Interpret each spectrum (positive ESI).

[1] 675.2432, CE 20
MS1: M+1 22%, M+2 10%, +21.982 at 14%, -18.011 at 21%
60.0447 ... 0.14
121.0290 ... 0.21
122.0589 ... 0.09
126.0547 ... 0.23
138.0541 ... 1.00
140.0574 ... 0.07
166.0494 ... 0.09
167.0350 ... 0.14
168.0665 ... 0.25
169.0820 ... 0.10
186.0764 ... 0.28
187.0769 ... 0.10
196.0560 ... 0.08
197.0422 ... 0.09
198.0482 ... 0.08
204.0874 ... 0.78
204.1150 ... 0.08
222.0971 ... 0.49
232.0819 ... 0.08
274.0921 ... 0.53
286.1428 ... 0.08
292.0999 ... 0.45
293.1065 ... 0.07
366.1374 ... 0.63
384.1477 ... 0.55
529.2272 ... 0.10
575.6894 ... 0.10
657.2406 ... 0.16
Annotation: [M+H]+ of C25H42N2O19: 3'-SLN, CC(=O)NC1C(O)OC(CO)C(OC2OC(CO)C(O)C(OC3(C(=O)O)CC(O)C(NC(C)=O)C(C(O)C(O)CO)O3)C2O)C1O, or an isomer much like it. Eluted at 1.7 min.
Peaks:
m/z 384.1477 C14H26NO11+
m/z 366.1374 C14H24NO10+
m/z 293.1065 C21H13N2+
m/z 286.1428 C17H20NO3+
m/z 274.0921 C11H16NO7+
m/z 222.0971 C8H16NO6+
m/z 169.0820 C4H13N2O5+
m/z 166.0494 C8H8NO3+
m/z 138.0541 C7H8NO2+
m/z 126.0547 C6H8NO2+
m/z 122.0589 C7H8NO+
m/z 60.0447 C2H6NO+

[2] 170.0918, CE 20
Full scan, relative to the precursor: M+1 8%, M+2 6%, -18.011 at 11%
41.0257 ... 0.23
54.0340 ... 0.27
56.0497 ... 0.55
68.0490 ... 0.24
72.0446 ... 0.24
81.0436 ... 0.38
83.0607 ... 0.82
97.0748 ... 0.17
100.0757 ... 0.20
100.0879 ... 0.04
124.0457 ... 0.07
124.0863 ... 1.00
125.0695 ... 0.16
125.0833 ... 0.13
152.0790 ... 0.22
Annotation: Composition C7H12N3O2+; not identified further. Likely class: Carboxylic acids and derivatives. Eluted at 1.5 min.
Peaks:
m/z 125.0695 C6H9N2O+ (CH3NO lost)
m/z 124.0863 C6H10N3+ (CH2O2 lost)
m/z 100.0757 C5H10NO+ (C2H2N2O lost)
m/z 97.0748 C5H9N2+ (C2H3NO2 lost)
m/z 83.0607 C4H7N2+ (C3H5NO2 lost)
m/z 81.0436 C4H5N2+ (C3H7NO2 lost)
m/z 72.0446 C3H6NO+ (C4H6N2O lost)
m/z 68.0490 C4H6N+
m/z 56.0497 C3H6N+
m/z 54.0340 C3H4N+

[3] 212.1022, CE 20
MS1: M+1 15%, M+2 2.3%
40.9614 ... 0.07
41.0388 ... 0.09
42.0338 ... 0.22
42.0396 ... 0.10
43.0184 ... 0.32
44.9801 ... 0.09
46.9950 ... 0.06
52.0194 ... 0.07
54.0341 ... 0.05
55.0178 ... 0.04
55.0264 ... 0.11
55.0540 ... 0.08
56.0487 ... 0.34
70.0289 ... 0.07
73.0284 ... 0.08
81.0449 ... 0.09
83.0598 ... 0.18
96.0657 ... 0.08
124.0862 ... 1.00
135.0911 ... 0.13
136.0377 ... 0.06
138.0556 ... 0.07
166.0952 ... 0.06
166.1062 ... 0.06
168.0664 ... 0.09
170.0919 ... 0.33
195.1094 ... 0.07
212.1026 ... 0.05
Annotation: C9H14N3O3+; most likely C9H13N3O3 as [M+H]+. No structure assigned. Likely class: Carboxylic acids and derivatives. Eluted at 1.7 min.
Peaks:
m/z 212.1026 C9H14N3O3+ precursor
m/z 170.0919 C7H12N3O2+ (C2H2O lost)
m/z 135.0911 C8H11N2+ (CH3NO3 lost)
m/z 124.0862 C6H10N3+ (C3H4O3 lost)
m/z 83.0598 C4H7N2+
m/z 81.0449 C4H5N2+
m/z 73.0284 C3H5O2+
m/z 70.0289 C3H4NO+
m/z 56.0487 C3H6N+
m/z 55.0540 C4H7+
m/z 55.0178 C3H3O+
m/z 54.0341 C3H4N+
m/z 43.0184 C2H3O+
m/z 42.0338 C2H4N+
m/z 41.0388 C3H5+

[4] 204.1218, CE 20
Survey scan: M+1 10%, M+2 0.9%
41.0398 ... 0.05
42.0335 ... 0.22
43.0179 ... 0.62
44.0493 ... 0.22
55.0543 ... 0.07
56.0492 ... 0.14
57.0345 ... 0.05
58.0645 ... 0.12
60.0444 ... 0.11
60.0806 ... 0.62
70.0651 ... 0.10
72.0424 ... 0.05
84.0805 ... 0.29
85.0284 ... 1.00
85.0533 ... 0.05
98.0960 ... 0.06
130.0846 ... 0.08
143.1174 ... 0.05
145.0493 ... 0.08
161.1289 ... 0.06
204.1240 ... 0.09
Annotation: Formula C9H17NO4, ion [M+H]+. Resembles Acetylcarnitine (CC(=O)OC(CC(=O)[O-])C[N+](C)(C)C) but not peak for peak; possibly an isomer. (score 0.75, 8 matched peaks). Eluted at 1.7 min.
Peaks:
m/z 204.1240 C9H18NO4+ precursor
m/z 85.0284 C4H5O2+
m/z 84.0805 C5H10N+
m/z 60.0806 C3H10N+
m/z 58.0645 C3H8N+
m/z 44.0493 C2H6N+
m/z 43.0179 C2H3O+
m/z 42.0335 C2H4N+

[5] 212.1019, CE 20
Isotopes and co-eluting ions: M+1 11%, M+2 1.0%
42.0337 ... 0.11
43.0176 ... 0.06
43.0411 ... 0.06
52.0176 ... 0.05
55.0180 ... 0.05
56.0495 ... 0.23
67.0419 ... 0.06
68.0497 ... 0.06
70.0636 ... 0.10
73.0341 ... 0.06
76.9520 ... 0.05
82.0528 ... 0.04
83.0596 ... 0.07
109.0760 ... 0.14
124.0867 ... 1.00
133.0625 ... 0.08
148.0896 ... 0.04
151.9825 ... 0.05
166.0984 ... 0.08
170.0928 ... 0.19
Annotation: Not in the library, but it fragments like N-Acetylhistidine (CC(=O)NC(Cc1c[nH]cn1)C(=O)O) offset by +14.0157 = +CH2. So [M+H]+ of C9H13N3O3. The formula is firmer than the structure. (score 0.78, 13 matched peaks). Eluted at 1.6 min.
Peaks:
m/z 124.0867 C6H10N3+ (C3H4O3 lost)
m/z 109.0760 C6H9N2+
m/z 83.0596 C4H7N2+
m/z 68.0497 C4H6N+
m/z 56.0495 C3H6N+
m/z 43.0176 C2H3O+
m/z 42.0337 C2H4N+

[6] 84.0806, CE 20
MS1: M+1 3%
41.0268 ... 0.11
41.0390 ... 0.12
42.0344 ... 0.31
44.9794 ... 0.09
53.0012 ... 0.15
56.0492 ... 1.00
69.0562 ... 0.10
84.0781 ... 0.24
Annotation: Composition C5H10N+; not identified further. Eluted at 1.5 min.
Peaks:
m/z 56.0492 C3H6N+ (C2H4 lost)
m/z 42.0344 C2H4N+ (C3H6 lost)
m/z 41.0390 C3H5+ (C2H5N lost)

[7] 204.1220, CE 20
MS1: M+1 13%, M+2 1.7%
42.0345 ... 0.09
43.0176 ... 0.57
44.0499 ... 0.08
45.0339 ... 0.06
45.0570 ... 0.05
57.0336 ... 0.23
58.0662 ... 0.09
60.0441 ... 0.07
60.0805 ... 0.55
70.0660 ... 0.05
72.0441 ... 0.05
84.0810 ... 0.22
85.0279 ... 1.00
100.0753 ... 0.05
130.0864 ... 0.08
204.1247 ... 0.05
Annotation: Tentative: Acetylcarnitine (C9H17NO4, [M+H]+), CC(=O)OC(CC(=O)[O-])C[N+](C)(C)C, or a close isomer. Shorthand CAR 2:0. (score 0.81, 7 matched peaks). Eluted at 1.7 min.
Peaks:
m/z 85.0279 C4H5O2+
m/z 84.0810 C5H10N+
m/z 60.0805 C3H10N+
m/z 57.0336 C3H5O+
m/z 44.0499 C2H6N+
m/z 43.0176 C2H3O+

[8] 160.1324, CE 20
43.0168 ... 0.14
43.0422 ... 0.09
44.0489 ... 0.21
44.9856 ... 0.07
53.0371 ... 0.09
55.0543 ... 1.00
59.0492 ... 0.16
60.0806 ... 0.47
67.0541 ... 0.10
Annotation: Composition C8H18NO2+; not identified further. Eluted at 1.7 min.
Peaks:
m/z 67.0541 C5H7+ (C3H11NO2 lost)
m/z 60.0806 C3H10N+
m/z 59.0492 C3H7O+
m/z 55.0543 C4H7+
m/z 44.0489 C2H6N+
m/z 43.0168 C2H3O+

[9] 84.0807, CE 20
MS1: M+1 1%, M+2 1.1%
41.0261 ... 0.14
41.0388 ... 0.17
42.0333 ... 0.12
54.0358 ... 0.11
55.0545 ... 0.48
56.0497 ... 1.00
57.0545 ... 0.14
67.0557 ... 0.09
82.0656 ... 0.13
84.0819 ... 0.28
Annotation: Composition C5H10N+; not identified further. Possibly formed in the source. Eluted at 1.5 min.
Peaks:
m/z 56.0497 C3H6N+ (C2H4 lost)
m/z 55.0545 C4H7+ (CH3N lost)
m/z 42.0333 C2H4N+ (C3H6 lost)
m/z 41.0388 C3H5+ (C2H5N lost)

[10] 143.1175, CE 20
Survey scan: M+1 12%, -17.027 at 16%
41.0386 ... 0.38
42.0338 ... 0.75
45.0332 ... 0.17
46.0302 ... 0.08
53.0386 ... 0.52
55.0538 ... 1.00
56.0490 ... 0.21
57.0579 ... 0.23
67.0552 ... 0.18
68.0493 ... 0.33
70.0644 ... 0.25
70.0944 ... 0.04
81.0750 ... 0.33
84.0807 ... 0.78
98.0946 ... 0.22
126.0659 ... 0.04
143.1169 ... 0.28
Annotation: Composition C7H15N2O+; not identified further. Eluted at 1.5 min.
Peaks:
m/z 143.1169 C7H15N2O+ precursor
m/z 84.0807 C5H10N+ (C2H5NO lost)
m/z 70.0644 C4H8N+ (C3H7NO lost)
m/z 68.0493 C4H6N+ (C3H9NO lost)
m/z 56.0490 C3H6N+ (C4H9NO lost)
m/z 55.0538 C4H7+ (C3H8N2O lost)
m/z 53.0386 C4H5+ (C3H10N2O lost)
m/z 45.0332 C2H5O+ (C5H10N2 lost)
m/z 42.0338 C2H4N+
m/z 41.0386 C3H5+

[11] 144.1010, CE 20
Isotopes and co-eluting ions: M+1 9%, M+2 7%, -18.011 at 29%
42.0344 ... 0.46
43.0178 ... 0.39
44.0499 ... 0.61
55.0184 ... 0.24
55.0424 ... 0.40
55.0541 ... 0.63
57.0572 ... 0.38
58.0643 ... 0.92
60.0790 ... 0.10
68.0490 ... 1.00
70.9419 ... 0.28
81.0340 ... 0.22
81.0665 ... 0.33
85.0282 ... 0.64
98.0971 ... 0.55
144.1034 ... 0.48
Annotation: Composition C7H14NO2+; not identified further. Eluted at 1.7 min.
Peaks:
m/z 85.0282 C4H5O2+ (C3H9N lost)
m/z 81.0340 C5H5O+ (C2H9NO lost)
m/z 68.0490 C4H6N+ (C3H8O2 lost)
m/z 58.0643 C3H8N+ (C4H6O2 lost)
m/z 55.0541 C4H7+ (C3H7NO2 lost)
m/z 55.0184 C3H3O+ (C4H11NO lost)
m/z 44.0499 C2H6N+
m/z 43.0178 C2H3O+
m/z 42.0344 C2H4N+

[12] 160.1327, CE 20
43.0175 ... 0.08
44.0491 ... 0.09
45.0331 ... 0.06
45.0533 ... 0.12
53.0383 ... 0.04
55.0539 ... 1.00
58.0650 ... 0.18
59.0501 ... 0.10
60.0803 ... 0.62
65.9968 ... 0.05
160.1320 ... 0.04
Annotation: Composition C8H18NO2+; not identified further. Eluted at 1.5 min.
Peaks:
m/z 160.1320 C8H18NO2+ precursor
m/z 60.0803 C3H10N+
m/z 58.0650 C3H8N+
m/z 55.0539 C4H7+
m/z 53.0383 C4H5+
m/z 45.0331 C2H5O+
m/z 44.0491 C2H6N+
m/z 43.0175 C2H3O+

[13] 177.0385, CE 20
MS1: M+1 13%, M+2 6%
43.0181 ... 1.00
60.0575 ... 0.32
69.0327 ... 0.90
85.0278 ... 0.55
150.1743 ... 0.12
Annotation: Composition C6H9O6+; not identified further. Eluted at 1.6 min.
Peaks:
m/z 85.0278 C4H5O2+ (C2H4O4 lost)
m/z 69.0327 C4H5O+
m/z 43.0181 C2H3O+

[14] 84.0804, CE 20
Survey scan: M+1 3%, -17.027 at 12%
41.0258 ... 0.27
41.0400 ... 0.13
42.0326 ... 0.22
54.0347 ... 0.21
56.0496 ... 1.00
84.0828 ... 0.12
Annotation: Composition C5H10N+; not identified further. Possibly formed in the source. Eluted at 1.6 min.
Peaks:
m/z 56.0496 C3H6N+ (C2H4 lost)

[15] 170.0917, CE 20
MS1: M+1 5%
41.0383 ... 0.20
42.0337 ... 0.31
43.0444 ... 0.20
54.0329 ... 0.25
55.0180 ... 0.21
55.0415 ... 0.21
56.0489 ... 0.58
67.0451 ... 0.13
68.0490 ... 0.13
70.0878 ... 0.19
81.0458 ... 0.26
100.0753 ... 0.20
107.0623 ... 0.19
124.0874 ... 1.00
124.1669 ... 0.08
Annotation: C7H12N3O2+; most likely C7H11N3O2 as [M+H]+. No structure assigned. Eluted at 1.5 min.
Peaks:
m/z 124.0874 C6H10N3+ (CH2O2 lost)
m/z 100.0753 C5H10NO+ (C2H2N2O lost)
m/z 68.0490 C4H6N+
m/z 56.0489 C3H6N+
m/z 55.0180 C3H3O+
m/z 54.0329 C3H4N+
m/z 42.0337 C2H4N+
m/z 41.0383 C3H5+
Structure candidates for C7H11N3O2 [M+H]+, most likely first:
1-Methyl-L-histidine, Cn1cnc(CC(N)C(=O)O)c1: 0.14
none of these: 0.86

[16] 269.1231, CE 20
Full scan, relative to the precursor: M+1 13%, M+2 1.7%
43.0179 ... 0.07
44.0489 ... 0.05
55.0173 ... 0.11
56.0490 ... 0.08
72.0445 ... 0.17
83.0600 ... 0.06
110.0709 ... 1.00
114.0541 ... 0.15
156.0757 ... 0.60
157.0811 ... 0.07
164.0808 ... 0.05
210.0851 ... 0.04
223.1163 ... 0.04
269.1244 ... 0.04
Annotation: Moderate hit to N-Acetyl-L-carnosine, CC(=O)NCCC(=O)NC(Cc1cnc[nH]1)C(=O)O; C11H16N4O4 as [M+H]+. The formula is firmer than the structure. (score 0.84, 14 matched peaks). Eluted at 1.7 min.
Peaks:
m/z 269.1244 C11H17N4O4+ precursor
m/z 164.0808 C8H10N3O+
m/z 156.0757 C6H10N3O2+
m/z 114.0541 C5H8NO2+
m/z 110.0709 C5H8N3+
m/z 83.0600 C4H7N2+
m/z 72.0445 C3H6NO+
m/z 56.0490 C3H6N+
m/z 55.0173 C3H3O+
m/z 43.0179 C2H3O+

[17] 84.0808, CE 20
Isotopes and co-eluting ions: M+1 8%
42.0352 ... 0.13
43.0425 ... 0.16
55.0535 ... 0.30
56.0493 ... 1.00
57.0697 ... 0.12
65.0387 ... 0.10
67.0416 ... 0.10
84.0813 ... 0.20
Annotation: Composition C5H10N+; not identified further. Eluted at 1.5 min.
Peaks:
m/z 84.0813 C5H10N+ precursor
m/z 57.0697 C4H9+ (HCN lost)
m/z 56.0493 C3H6N+ (C2H4 lost)
m/z 55.0535 C4H7+ (CH3N lost)

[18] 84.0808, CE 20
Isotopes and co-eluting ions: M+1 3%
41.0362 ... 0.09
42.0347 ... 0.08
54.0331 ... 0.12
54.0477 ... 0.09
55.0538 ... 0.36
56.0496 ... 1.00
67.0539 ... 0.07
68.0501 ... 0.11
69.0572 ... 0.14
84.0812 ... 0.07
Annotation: Composition C5H10N+; not identified further. Possibly formed in the source. Eluted at 1.6 min.
Peaks:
m/z 84.0812 C5H10N+ precursor
m/z 68.0501 C4H6N+ (CH4 lost)
m/z 67.0539 C5H7+ (NH3 lost)
m/z 56.0496 C3H6N+ (C2H4 lost)
m/z 55.0538 C4H7+ (CH3N lost)
m/z 54.0331 C3H4N+ (C2H6 lost)

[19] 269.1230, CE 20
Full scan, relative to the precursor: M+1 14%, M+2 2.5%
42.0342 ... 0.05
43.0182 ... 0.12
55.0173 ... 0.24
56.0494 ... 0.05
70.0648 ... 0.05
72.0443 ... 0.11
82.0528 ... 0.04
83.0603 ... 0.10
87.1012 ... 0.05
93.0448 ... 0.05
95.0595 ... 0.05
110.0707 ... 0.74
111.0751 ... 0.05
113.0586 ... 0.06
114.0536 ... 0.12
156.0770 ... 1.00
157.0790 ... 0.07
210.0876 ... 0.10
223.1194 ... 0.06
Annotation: C11H16N4O4, [M+H]+: N-Acetyl-L-carnosine or an isomer (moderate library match). O=C(O)C(Cc1cnc[nH]1)NC(=O)CCNC(C)=O. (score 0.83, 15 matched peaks). Eluted at 1.7 min.
Peaks:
m/z 156.0770 C6H10N3O2+
m/z 110.0707 C5H8N3+
m/z 95.0595 C5H7N2+
m/z 93.0448 C5H5N2+
m/z 83.0603 C4H7N2+
m/z 72.0443 C3H6NO+
m/z 56.0494 C3H6N+
m/z 55.0173 C3H3O+
m/z 43.0182 C2H3O+

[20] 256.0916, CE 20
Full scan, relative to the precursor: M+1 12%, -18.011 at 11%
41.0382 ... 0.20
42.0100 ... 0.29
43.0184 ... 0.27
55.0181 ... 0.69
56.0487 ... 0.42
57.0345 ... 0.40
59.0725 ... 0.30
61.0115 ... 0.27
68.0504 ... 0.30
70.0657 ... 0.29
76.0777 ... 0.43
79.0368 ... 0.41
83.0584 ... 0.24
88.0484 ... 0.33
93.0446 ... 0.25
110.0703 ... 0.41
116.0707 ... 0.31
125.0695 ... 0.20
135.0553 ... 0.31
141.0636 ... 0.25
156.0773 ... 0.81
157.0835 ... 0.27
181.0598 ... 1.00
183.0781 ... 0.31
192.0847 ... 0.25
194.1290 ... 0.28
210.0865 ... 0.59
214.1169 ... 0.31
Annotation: Tentative composition C10H14N3O5+. Eluted at 1.6 min.
Peaks:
m/z 210.0865 C9H12N3O3+ (CH2O2 lost)
m/z 181.0598 C8H9N2O3+ (C2H5NO2 lost)
m/z 135.0553 C7H7N2O+
m/z 125.0695 C6H9N2O+
m/z 116.0707 C5H10NO2+
m/z 110.0703 C5H8N3+
m/z 93.0446 C5H5N2+
m/z 70.0657 C4H8N+
m/z 56.0487 C3H6N+
m/z 55.0181 C3H3O+
m/z 43.0184 C2H3O+
m/z 41.0382 C3H5+

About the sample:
Species: Homo sapiens
MS platform: Bruker TIMS tof MS
Study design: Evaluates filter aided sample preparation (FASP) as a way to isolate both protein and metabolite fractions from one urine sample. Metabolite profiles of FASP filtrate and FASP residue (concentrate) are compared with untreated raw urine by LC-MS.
Material: urine
Extract: FASP residue (concentrate)
This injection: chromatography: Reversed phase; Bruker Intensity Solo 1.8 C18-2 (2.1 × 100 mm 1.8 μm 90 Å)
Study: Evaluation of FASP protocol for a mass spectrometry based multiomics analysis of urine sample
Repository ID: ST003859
